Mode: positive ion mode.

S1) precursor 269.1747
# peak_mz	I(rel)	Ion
55.0551	20	C4H7+
57.0343	30	C3H5O+
67.0550	80	C5H7+
69.0707	30	C5H9+
79.0550	42	C6H7+ loss of C9H18O4
81.0705	100	C6H9+ loss of C9H16O4
83.0862	21	C6H11+ loss of C9H14O4
91.0547	25	C7H7+ loss of C8H18O4
93.0704	67	C7H9+ loss of C8H16O4
95.0861	31	C7H11+ loss of C8H14O4
107.0859	33	C8H11+ loss of C7H14O4
149.1326	44	C11H17+ loss of C4H8O4
159.1168	27	C12H15+ loss of C3H10O4
269.1745	70	C15H25O4+ precursor
-> Composition C15H25O4+; not identified further. Energy setting: 27.5.

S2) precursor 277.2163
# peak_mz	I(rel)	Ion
55.0551	20	C4H7+
67.0550	38	C5H7+
79.0549	81	C6H7+ loss of C12H22O2
81.0705	72	C6H9+ loss of C12H20O2
91.0548	31	C7H7+ loss of C11H22O2
93.0704	100	C7H9+ loss of C11H20O2
95.0860	34	C7H11+ loss of C11H18O2
105.0703	22	C8H9+ loss of C10H20O2
107.0859	51	C8H11+ loss of C10H18O2
121.1014	46	C9H13+ loss of C9H16O2
135.1169	44	C10H15+ loss of C8H14O2
137.0597	99	C8H9O2+ loss of C10H20
149.1324	22	C11H17+ loss of C7H12O2
277.2159	75	C18H29O2+ precursor
-> Composition C18H29O2+; not identified further. Energy setting: 27.5.

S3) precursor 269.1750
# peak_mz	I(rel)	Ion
55.0551	21	C4H7+
57.0344	34	C3H5O+
67.0550	74	C5H7+
69.0707	28	C5H9+
79.0549	49	C6H7+ loss of C9H18O4
81.0706	100	C6H9+ loss of C9H16O4
83.0862	19	C6H11+ loss of C9H14O4
91.0548	26	C7H7+ loss of C8H18O4
93.0704	74	C7H9+ loss of C8H16O4
95.0861	25	C7H11+ loss of C8H14O4
107.0860	33	C8H11+ loss of C7H14O4
149.1325	38	C11H17+ loss of C4H8O4
159.1170	24	C12H15+ loss of C3H10O4
269.1749	69	C15H25O4+ precursor
-> Composition C15H25O4+; not identified further. Energy setting: 27.5.

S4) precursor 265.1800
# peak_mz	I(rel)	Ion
67.0550	59	C5H7+ loss of C11H18O3
69.0707	64	C5H9+ loss of C11H16O3
79.0549	63	C6H7+ loss of C10H18O3
81.0706	71	C6H9+ loss of C10H16O3
91.0548	51	C7H7+ loss of C9H18O3
93.0704	55	C7H9+ loss of C9H16O3
95.0860	47	C7H11+ loss of C9H14O3
105.0703	39	C8H9+ loss of C8H16O3
107.0859	60	C8H11+ loss of C8H14O3
131.0857	42	C10H11+ loss of C6H14O3
149.0961	60	C10H13O+ loss of C6H12O2
229.1587	42	C16H21O+ loss of 2 H2O
247.1692	100	C16H23O2+ loss of H2O
265.1796	55	C16H25O3+ precursor
-> Composition C16H25O3+; not identified further. Energy setting: 27.5.

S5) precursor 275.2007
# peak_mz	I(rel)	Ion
55.0551	12	C4H7+
67.0551	17	C5H7+
79.0549	21	C6H7+ loss of C12H20O2
81.0705	28	C6H9+ loss of C12H18O2
91.0548	35	C7H7+ loss of C11H20O2
93.0704	19	C7H9+ loss of C11H18O2
95.0860	14	C7H11+ loss of C11H16O2
105.0703	47	C8H9+ loss of C10H18O2
107.0859	12	C8H11+ loss of C10H16O2
119.0858	32	C9H11+ loss of C9H16O2
131.0856	14	C10H11+ loss of C8H16O2
133.1013	32	C10H13+ loss of C8H14O2
147.1168	16	C11H15+ loss of C7H12O2
275.2006	100	C18H27O2+ precursor
-> Composition C18H27O2+; not identified further. Likely class: Fatty Acyls. Energy setting: 27.5.

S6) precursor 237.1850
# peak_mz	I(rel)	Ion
67.0551	23	C5H7+ loss of C10H18O2
71.0499	27	C4H7O+ loss of C11H18O
81.0706	100	C6H9+ loss of C9H16O2
93.0704	87	C7H9+ loss of C8H16O2
95.0860	31	C7H11+ loss of C8H14O2
99.0810	24	C6H11O+ loss of C9H14O
105.0703	35	C8H9+ loss of C7H16O2
107.0859	29	C8H11+ loss of C7H14O2
109.1016	25	C8H13+ loss of C7H12O2
123.1171	42	C9H15+ loss of C6H10O2
133.1013	59	C10H13+ loss of C5H12O2
151.1118	51	C10H15O+ loss of C5H10O
219.1746	37	C15H23O+ loss of H2O
237.1848	33	C15H25O2+ precursor
-> Composition C15H25O2+; not identified further. Energy setting: 27.5.

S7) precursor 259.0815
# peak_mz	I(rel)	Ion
57.0344	20	C3H5O+
69.0343	78	C4H5O+ loss of C7H10O6
81.0342	13	C5H5O+ loss of C6H10O6
85.0290	38	C4H5O2+ loss of C7H10O5
87.0447	37	C4H7O2+ loss of C7H8O5
95.0498	6	C6H7O+ loss of C5H8O6
97.0290	100	C5H5O2+ loss of C6H10O5
99.0446	10	C5H7O2+ loss of C6H8O5
114.0918	6
115.0393	37	C5H7O3+ loss of C6H8O4
123.0442	7	C7H7O2+ loss of C4H8O5
127.0391	8	C6H7O3+ loss of C5H8O4
133.0497	26	C5H9O4+ loss of C6H6O3
169.0498	7	C8H9O4+ loss of C3H6O3
-> Composition C11H15O7+; not identified further. Energy setting: 27.5.

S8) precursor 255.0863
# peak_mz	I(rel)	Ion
65.0394	7	C5H5+ loss of C7H10O6
79.0549	4	C6H7+ loss of C6H8O6
91.0548	6	C7H7+ loss of C5H8O6
93.0340	12	C6H5O+ loss of C6H10O5
95.0496	6	C6H7O+ loss of C6H8O5
121.0286	14	C7H5O2+ loss of C5H10O4
135.0442	5	C8H7O2+ loss of C4H8O4
149.0234	29	C8H5O3+ loss of C4H10O3
153.0547	6	C8H9O3+ loss of C4H6O3
163.0390	8	C9H7O3+ loss of C3H8O3
167.0340	35	C8H7O4+ loss of C4H8O2
181.0495	100	C9H9O4+ loss of C3H6O2
195.0651	20	C10H11O4+ loss of C2H4O2
223.0598	8	C11H11O5+ loss of CH4O
-> Ion C12H15O6+, likely [M+H]+ of C12H14O6; structure open. Energy setting: 27.5.

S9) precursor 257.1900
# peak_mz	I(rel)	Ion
60.0816	12
67.0550	23	C5H7+ loss of C13H18O
81.0706	13	C6H9+ loss of C12H16O
91.0547	15	C7H7+ loss of C11H18O
105.0703	13	C8H9+ loss of C10H16O
117.0702	14	C9H9+ loss of C9H16O
131.0856	100	C10H11+ loss of C8H14O
143.0856	27	C11H11+ loss of C7H14O
145.1012	75	C11H13+ loss of C7H12O
157.1013	16	C12H13+ loss of C6H12O
159.1169	14	C12H15+ loss of C6H10O
171.1166	16	C13H15+ loss of C5H10O
239.1793	15	C18H23+ loss of H2O
257.1900	86	C18H25O+ precursor
-> Composition C18H25O+; not identified further. Energy setting: 27.5.

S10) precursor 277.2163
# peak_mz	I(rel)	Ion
55.0551	19	C4H7+
67.0551	32	C5H7+
69.0707	15	C5H9+
79.0549	77	C6H7+ loss of C12H22O2
81.0706	33	C6H9+ loss of C12H20O2
91.0548	30	C7H7+ loss of C11H22O2
93.0704	100	C7H9+ loss of C11H20O2
95.0861	22	C7H11+ loss of C11H18O2
105.0704	14	C8H9+ loss of C10H20O2
107.0859	49	C8H11+ loss of C10H18O2
121.1014	40	C9H13+ loss of C9H16O2
135.1170	45	C10H15+ loss of C8H14O2
149.1326	22	C11H17+ loss of C7H12O2
277.2163	70	C18H29O2+ precursor
-> Composition C18H29O2+; not identified further. Likely class: Fatty Acyls. Energy setting: 27.5.

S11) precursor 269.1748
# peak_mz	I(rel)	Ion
55.0551	22	C4H7+
57.0344	36	C3H5O+
67.0551	79	C5H7+
69.0707	35	C5H9+
79.0549	45	C6H7+ loss of C9H18O4
81.0706	100	C6H9+ loss of C9H16O4
91.0548	21	C7H7+ loss of C8H18O4
93.0704	72	C7H9+ loss of C8H16O4
95.0860	28	C7H11+ loss of C8H14O4
107.0859	39	C8H11+ loss of C7H14O4
121.1014	22	C9H13+ loss of C6H12O4
149.1325	58	C11H17+ loss of C4H8O4
159.1169	23	C12H15+ loss of C3H10O4
269.1747	65	C15H25O4+ precursor
-> Composition C15H25O4+; not identified further. Energy setting: 27.5.

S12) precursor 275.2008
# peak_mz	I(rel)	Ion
55.0551	14	C4H7+
67.0550	24	C5H7+
79.0549	23	C6H7+ loss of C12H20O2
81.0705	23	C6H9+ loss of C12H18O2
91.0548	29	C7H7+ loss of C11H20O2
93.0704	22	C7H9+ loss of C11H18O2
95.0860	20	C7H11+ loss of C11H16O2
105.0703	31	C8H9+ loss of C10H18O2
107.0495	19	C7H7O+ loss of C11H20O
107.0859	15	C8H11+ loss of C10H16O2
119.0858	22	C9H11+ loss of C9H16O2
131.0856	12	C10H11+ loss of C8H16O2
133.1012	21	C10H13+ loss of C8H14O2
275.2006	100	C18H27O2+ precursor
-> Composition C18H27O2+; not identified further. Energy setting: 27.5.

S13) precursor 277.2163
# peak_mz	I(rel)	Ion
55.0551	18	C4H7+
67.0550	31	C5H7+
79.0549	70	C6H7+ loss of C12H22O2
81.0705	36	C6H9+ loss of C12H20O2
91.0548	21	C7H7+ loss of C11H22O2
93.0704	100	C7H9+ loss of C11H20O2
95.0860	26	C7H11+ loss of C11H18O2
107.0859	54	C8H11+ loss of C10H18O2
109.1015	18	C8H13+ loss of C10H16O2
121.1014	58	C9H13+ loss of C9H16O2
133.1013	15	C10H13+ loss of C8H16O2
135.1169	66	C10H15+ loss of C8H14O2
149.1325	29	C11H17+ loss of C7H12O2
277.2161	98	C18H29O2+ precursor
-> Composition C18H29O2+; not identified further. Energy setting: 27.5.

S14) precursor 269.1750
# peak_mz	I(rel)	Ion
57.0344	34	C3H5O+
67.0551	80	C5H7+
69.0707	29	C5H9+
79.0549	50	C6H7+ loss of C9H18O4
81.0706	100	C6H9+ loss of C9H16O4
91.0548	24	C7H7+ loss of C8H18O4
93.0704	76	C7H9+ loss of C8H16O4
95.0860	22	C7H11+ loss of C8H14O4
104.9928	27
107.0860	34	C8H11+ loss of C7H14O4
121.1014	23	C9H13+ loss of C6H12O4
149.1324	44	C11H17+ loss of C4H8O4
159.1169	22	C12H15+ loss of C3H10O4
269.1750	70	C15H25O4+ precursor
-> Composition C15H25O4+; not identified further. Energy setting: 27.5.

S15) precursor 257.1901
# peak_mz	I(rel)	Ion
57.0344	15	C3H5O+
91.0548	14	C7H7+ loss of C11H18O
105.0703	14	C8H9+ loss of C10H16O
117.0702	35	C9H9+ loss of C9H16O
129.0700	26	C10H9+ loss of C8H16O
131.0856	29	C10H11+ loss of C8H14O
143.0856	21	C11H11+ loss of C7H14O
145.1012	50	C11H13+ loss of C7H12O
157.1013	23	C12H13+ loss of C6H12O
159.1170	43	C12H15+ loss of C6H10O
169.1013	13	C13H13+ loss of C5H12O
185.1325	72	C14H17+ loss of C4H8O
239.1794	27	C18H23+ loss of H2O
257.1900	100	C18H25O+ precursor
-> Composition C18H25O+; not identified further. Energy setting: 27.5.

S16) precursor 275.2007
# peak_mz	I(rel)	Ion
55.0551	16	C4H7+
67.0551	23	C5H7+
79.0549	28	C6H7+ loss of C12H20O2
81.0706	30	C6H9+ loss of C12H18O2
91.0548	42	C7H7+ loss of C11H20O2
93.0705	21	C7H9+ loss of C11H18O2
105.0704	68	C8H9+ loss of C10H18O2
107.0859	16	C8H11+ loss of C10H16O2
119.0859	32	C9H11+ loss of C9H16O2
131.0858	15	C10H11+ loss of C8H16O2
133.1013	43	C10H13+ loss of C8H14O2
147.1168	18	C11H15+ loss of C7H12O2
149.0963	21	C10H13O+ loss of C8H14O
275.2007	100	C18H27O2+ precursor
-> Composition C18H27O2+; not identified further. Energy setting: 27.5.

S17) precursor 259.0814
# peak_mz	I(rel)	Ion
55.0187	8	C3H3O+
69.0343	20	C4H5O+ loss of C7H10O6
69.0706	23	C5H9+ loss of C6H6O7
79.0549	18	C6H7+ loss of C5H8O7
89.0391	9	C7H5+ loss of C4H10O7
97.0289	19	C5H5O2+ loss of C6H10O5
97.0653	100	C6H9O+ loss of C5H6O6
117.0339	10	C8H5O+ loss of C3H10O6
135.0442	17	C8H7O2+ loss of C3H8O5
145.0284	13	C9H5O2+ loss of C2H10O5
161.0235	10	C9H5O3+ loss of C2H10O4
163.0390	67	C9H7O3+ loss of C2H8O4
173.0234	36
215.0702	41
-> Composition C11H15O7+; not identified further. Energy setting: 27.5.

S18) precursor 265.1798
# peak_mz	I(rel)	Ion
67.0550	65	C5H7+ loss of C11H18O3
69.0706	22	C5H9+ loss of C11H16O3
79.0548	33	C6H7+ loss of C10H18O3
81.0705	82	C6H9+ loss of C10H16O3
91.0548	33	C7H7+ loss of C9H18O3
93.0705	33	C7H9+ loss of C9H16O3
95.0497	22	C6H7O+ loss of C10H18O2
95.0861	59	C7H11+ loss of C9H14O3
107.0860	22	C8H11+ loss of C8H14O3
109.1016	34	C8H13+ loss of C8H12O3
121.0287	100	C7H5O2+ loss of C9H20O
122.0715	48
247.1329	47
265.1795	53	C16H25O3+ precursor
-> Composition C16H25O3+; not identified further. Energy setting: 27.5.

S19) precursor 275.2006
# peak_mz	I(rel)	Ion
55.0551	10	C4H7+
67.0550	13	C5H7+
79.0549	15	C6H7+ loss of C12H20O2
81.0705	14	C6H9+ loss of C12H18O2
91.0548	26	C7H7+ loss of C11H20O2
93.0704	13	C7H9+ loss of C11H18O2
105.0702	43	C8H9+ loss of C10H18O2
107.0859	13	C8H11+ loss of C10H16O2
119.0857	28	C9H11+ loss of C9H16O2
131.0857	11	C10H11+ loss of C8H16O2
133.1013	26	C10H13+ loss of C8H14O2
145.1012	12	C11H13+ loss of C7H14O2
147.1168	19	C11H15+ loss of C7H12O2
275.2005	100	C18H27O2+ precursor
-> Composition C18H27O2+; not identified further. Energy setting: 27.5.

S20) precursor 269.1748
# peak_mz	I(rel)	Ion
55.0550	25	C4H7+
57.0344	44	C3H5O+
67.0550	80	C5H7+
69.0706	31	C5H9+
79.0549	55	C6H7+ loss of C9H18O4
81.0705	100	C6H9+ loss of C9H16O4
83.0498	24	C5H7O+ loss of C10H18O3
91.0548	31	C7H7+ loss of C8H18O4
93.0704	75	C7H9+ loss of C8H16O4
95.0860	30	C7H11+ loss of C8H14O4
107.0859	34	C8H11+ loss of C7H14O4
121.1014	20	C9H13+ loss of C6H12O4
149.1324	40	C11H17+ loss of C4H8O4
269.1745	84	C15H25O4+ precursor
-> Composition C15H25O4+; not identified further. Energy setting: 27.5.

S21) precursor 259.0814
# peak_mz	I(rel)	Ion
55.0187	8	C3H3O+
69.0343	20	C4H5O+ loss of C7H10O6
69.0706	23	C5H9+ loss of C6H6O7
79.0549	18	C6H7+ loss of C5H8O7
89.0391	9	C7H5+ loss of C4H10O7
97.0289	19	C5H5O2+ loss of C6H10O5
97.0653	100	C6H9O+ loss of C5H6O6
117.0339	10	C8H5O+ loss of C3H10O6
135.0442	17	C8H7O2+ loss of C3H8O5
145.0284	13	C9H5O2+ loss of C2H10O5
161.0235	10	C9H5O3+ loss of C2H10O4
163.0390	67	C9H7O3+ loss of C2H8O4
173.0234	36
215.0702	41
-> Composition C11H15O7+; not identified further. Energy setting: 27.5.

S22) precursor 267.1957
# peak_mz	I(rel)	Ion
55.0551	8	C4H7+
67.0551	13	C5H7+
69.0707	9	C5H9+ loss of C11H18O3
79.0550	5	C6H7+ loss of C10H20O3
81.0706	17	C6H9+ loss of C10H18O3
83.0863	8	C6H11+ loss of C10H16O3
93.0705	8	C7H9+ loss of C9H18O3
95.0861	17	C7H11+ loss of C9H16O3
99.0446	45	C5H7O2+ loss of C11H20O
107.0859	7	C8H11+ loss of C8H16O3
109.1016	9	C8H13+ loss of C8H14O3
225.1850	100	C14H25O2+ loss of C2H2O
243.1957	7
249.1850	8	C16H25O2+ loss of H2O
-> Composition C16H27O3+; not identified further. Energy setting: 27.5.

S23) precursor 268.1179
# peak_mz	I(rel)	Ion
117.0577	1
118.0655	3	C8H8N+ loss of C5H10O5
146.0600	11	C9H8NO+ loss of C4H10O4
164.0706	3	C9H10NO2+ loss of C4H8O3
178.0862	14	C10H12NO2+ loss of C3H6O3
180.0659	1	C9H10NO3+ loss of C4H8O2
190.0860	1	C11H12NO2+ loss of C2H6O3
196.0968	6	C10H14NO3+ loss of C3H4O2
218.0811	4	C12H12NO3+ loss of CH6O2
222.1121	1	C12H16NO3+ loss of CH2O2
236.0918	5	C12H14NO4+ loss of CH4O
250.1073	21	C13H16NO4+ loss of H2O
253.0948	1
268.1178	100	C13H18NO5+ precursor
-> Ion C13H18NO5+, likely [M+H]+ of C13H17NO5; structure open. Energy setting: 27.5.

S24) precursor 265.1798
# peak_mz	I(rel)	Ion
67.0550	27	C5H7+ loss of C11H18O3
69.0707	54	C5H9+ loss of C11H16O3
79.0549	52	C6H7+ loss of C10H18O3
81.0706	25	C6H9+ loss of C10H16O3
91.0547	38	C7H7+ loss of C9H18O3
93.0704	28	C7H9+ loss of C9H16O3
95.0860	25	C7H11+ loss of C9H14O3
105.0703	30	C8H9+ loss of C8H16O3
107.0859	100	C8H11+ loss of C8H14O3
143.0704	26	C7H11O3+ loss of C9H14
145.1012	27	C11H13+ loss of C5H12O3
201.1638	26	C15H21+ loss of CH2O2 + H2O
247.1693	48	C16H23O2+ loss of H2O
265.1799	29	C16H25O3+ precursor
-> Composition C16H25O3+; not identified further. Energy setting: 27.5.

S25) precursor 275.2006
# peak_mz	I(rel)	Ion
55.0551	13	C4H7+
67.0550	18	C5H7+
79.0549	18	C6H7+ loss of C12H20O2
81.0706	22	C6H9+ loss of C12H18O2
91.0548	33	C7H7+ loss of C11H20O2
93.0705	18	C7H9+ loss of C11H18O2
95.0860	12	C7H11+ loss of C11H16O2
105.0703	47	C8H9+ loss of C10H18O2
107.0859	14	C8H11+ loss of C10H16O2
119.0858	27	C9H11+ loss of C9H16O2
133.1013	30	C10H13+ loss of C8H14O2
145.1013	14	C11H13+ loss of C7H14O2
147.1169	19	C11H15+ loss of C7H12O2
275.2006	100	C18H27O2+ precursor
-> Composition C18H27O2+; not identified further. Likely class: Fatty Acyls. Energy setting: 27.5.

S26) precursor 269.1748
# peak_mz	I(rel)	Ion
55.0551	22	C4H7+
57.0343	32	C3H5O+
67.0550	80	C5H7+
69.0707	27	C5H9+
79.0549	45	C6H7+ loss of C9H18O4
81.0705	100	C6H9+ loss of C9H16O4
91.0548	26	C7H7+ loss of C8H18O4
93.0704	74	C7H9+ loss of C8H16O4
95.0860	25	C7H11+ loss of C8H14O4
107.0859	36	C8H11+ loss of C7H14O4
121.1015	21	C9H13+ loss of C6H12O4
149.1325	47	C11H17+ loss of C4H8O4
159.1169	24	C12H15+ loss of C3H10O4
269.1746	79	C15H25O4+ precursor
-> Composition C15H25O4+; not identified further. Energy setting: 27.5.

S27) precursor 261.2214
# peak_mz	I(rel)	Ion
67.0551	26	C5H7+ loss of C13H22O
79.0549	38	C6H7+ loss of C12H22O
81.0706	30	C6H9+ loss of C12H20O
91.0548	18	C7H7+ loss of C11H22O
93.0704	52	C7H9+ loss of C11H20O
95.0861	22	C7H11+ loss of C11H18O
105.0703	13	C8H9+ loss of C10H20O
107.0859	31	C8H11+ loss of C10H18O
121.1014	29	C9H13+ loss of C9H16O
135.1169	25	C10H15+ loss of C8H14O
149.1326	19	C11H17+ loss of C7H12O
163.1483	11	C12H19+ loss of C6H10O
243.2108	20	C18H27+ loss of H2O
261.2213	100	C18H29O+ precursor
-> Composition C18H29O+; not identified further. Energy setting: 27.5.

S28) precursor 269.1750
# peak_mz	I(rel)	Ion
55.0551	20	C4H7+
57.0344	29	C3H5O+
67.0551	81	C5H7+
69.0707	27	C5H9+
79.0549	50	C6H7+ loss of C9H18O4
81.0706	100	C6H9+ loss of C9H16O4
83.0863	18	C6H11+ loss of C9H14O4
91.0548	30	C7H7+ loss of C8H18O4
93.0704	73	C7H9+ loss of C8H16O4
95.0861	26	C7H11+ loss of C8H14O4
107.0859	34	C8H11+ loss of C7H14O4
149.1326	36	C11H17+ loss of C4H8O4
159.1169	29	C12H15+ loss of C3H10O4
269.1747	74	C15H25O4+ precursor
-> Composition C15H25O4+; not identified further. Energy setting: 27.5.

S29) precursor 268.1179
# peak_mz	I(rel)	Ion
103.0548	4
120.0810	7	C8H10N+ loss of C5H8O5
122.0602	3
138.0552	4	C7H8NO2+ loss of C6H10O3
148.0757	11	C9H10NO+ loss of C4H8O4
149.0837	5
152.0708	3
165.0785	3
166.0499	20	C8H8NO3+ loss of C5H10O2
180.0656	45	C9H10NO3+ loss of C4H8O2
194.0813	54	C10H12NO3+ loss of C3H6O2
208.0969	100	C11H14NO3+ loss of C2H4O2
236.0918	19	C12H14NO4+ loss of CH4O
250.1076	15	C13H16NO4+ loss of H2O
-> Ion C13H18NO5+, likely [M+H]+ of C13H17NO5; structure open. Energy setting: 27.5.

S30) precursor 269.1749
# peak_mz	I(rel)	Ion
55.0551	21	C4H7+
57.0344	32	C3H5O+
67.0551	82	C5H7+
69.0707	26	C5H9+
79.0550	44	C6H7+ loss of C9H18O4
81.0706	100	C6H9+ loss of C9H16O4
83.0862	19	C6H11+ loss of C9H14O4
91.0548	27	C7H7+ loss of C8H18O4
93.0705	71	C7H9+ loss of C8H16O4
95.0861	24	C7H11+ loss of C8H14O4
107.0860	30	C8H11+ loss of C7H14O4
149.1326	35	C11H17+ loss of C4H8O4
159.1169	28	C12H15+ loss of C3H10O4
269.1748	80	C15H25O4+ precursor
-> Composition C15H25O4+; not identified further. Energy setting: 27.5.

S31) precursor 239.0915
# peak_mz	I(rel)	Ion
79.0549	2
81.0705	2
91.0548	3
109.0651	3
135.0442	2
137.0598	3
149.0233	2
165.0546	100	C9H9O3+ loss of C3H6O2
-> Ion C12H15O5+, likely [M+H]+ of C12H14O5; structure open. Energy setting: 27.5.

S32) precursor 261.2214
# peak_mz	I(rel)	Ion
67.0550	29	C5H7+ loss of C13H22O
79.0549	45	C6H7+ loss of C12H22O
81.0705	38	C6H9+ loss of C12H20O
91.0548	32	C7H7+ loss of C11H22O
93.0704	62	C7H9+ loss of C11H20O
95.0860	25	C7H11+ loss of C11H18O
105.0703	19	C8H9+ loss of C10H20O
107.0859	40	C8H11+ loss of C10H18O
119.0857	16	C9H11+ loss of C9H18O
121.1014	37	C9H13+ loss of C9H16O
135.1169	29	C10H15+ loss of C8H14O
149.1324	19	C11H17+ loss of C7H12O
243.2110	19	C18H27+ loss of H2O
261.2212	100	C18H29O+ precursor
-> Composition C18H29O+; not identified further. Energy setting: 27.5.

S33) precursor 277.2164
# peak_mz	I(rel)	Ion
67.0551	37	C5H7+
71.0863	19	C5H11+
79.0549	64	C6H7+ loss of C12H22O2
81.0705	45	C6H9+ loss of C12H20O2
91.0548	26	C7H7+ loss of C11H22O2
93.0704	89	C7H9+ loss of C11H20O2
95.0860	30	C7H11+ loss of C11H18O2
105.0704	18	C8H9+ loss of C10H20O2
107.0859	50	C8H11+ loss of C10H18O2
121.1014	41	C9H13+ loss of C9H16O2
135.1169	54	C10H15+ loss of C8H14O2
149.1326	19	C11H17+ loss of C7H12O2
179.1430	31	C12H19O+ loss of C6H10O
277.2162	100	C18H29O2+ precursor
-> Composition C18H29O2+; not identified further. Energy setting: 27.5.
